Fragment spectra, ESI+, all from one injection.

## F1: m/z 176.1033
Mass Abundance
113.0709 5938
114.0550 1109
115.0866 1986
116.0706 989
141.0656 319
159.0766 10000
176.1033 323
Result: Putatively Citrulline (C6H13N3O3, [M+H]+): NC(=O)NCCCC(N)C(=O)O. It comes off at 32 s.
Fragment ions: 113.0709 C5H9N2O+; 114.0550 C5H8NO2+; 115.0866 C5H11N2O+; 116.0706 C5H10NO2+ from *CCCC(N)C(=O)O; 141.0656 C6H9N2O2+; 159.0766 C6H11N2O3+; 176.1033 precursor

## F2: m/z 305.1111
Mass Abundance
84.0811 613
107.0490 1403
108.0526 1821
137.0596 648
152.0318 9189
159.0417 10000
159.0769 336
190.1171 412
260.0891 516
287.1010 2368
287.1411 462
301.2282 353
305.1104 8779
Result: Ion C13H18N2NaO5+, likely [M+Na]+ of C13H18N2O5; structure open. Estimated probability 0.99. It comes off at 38 s.
Structure candidates for C13H18N2O5 [M+Na]+, most likely first: COc1cc(CNC(=O)CCC(N)C(=O)O)ccc1O (in silico): 0.13; COc1cc(CNC(CCC(N)=O)C(=O)O)ccc1O: 0.13; NC(CCC(=O)NCCc1ccc(O)c(O)c1)C(=O)O: 0.03; not listed: 0.71
Fragment ions: 84.0811 C5H10N+; 107.0490 C7H7O+; 137.0596 C8H9O2+; 152.0318 C5H7NNaO3+; 159.0417 C8H8NaO2+; 260.0891 C12H15NNaO4+; 287.1010 C13H16N2NaO4+; 305.1104 precursor

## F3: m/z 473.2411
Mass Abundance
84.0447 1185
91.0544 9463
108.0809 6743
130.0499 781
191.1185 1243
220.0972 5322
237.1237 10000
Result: Ion formula C24H33N4O6+; adduct and structure open. Estimated probability 0.99. It comes off at 73 s.
Fragment ions: 84.0447 C4H6NO+; 91.0544 C7H7+; 108.0809 C7H10N+; 130.0499 C5H8NO3+; 191.1185 C11H15N2O+; 220.0972 C12H14NO3+; 237.1237 C12H17N2O3+

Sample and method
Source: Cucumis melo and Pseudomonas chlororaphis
Acquired on: Q Exactive
Preparation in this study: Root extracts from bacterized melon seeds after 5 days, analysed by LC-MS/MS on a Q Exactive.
This injection: strain: 3610; setting: root position: inicio; time: 5 days; material: seed root
Study: Bacterized roots 3
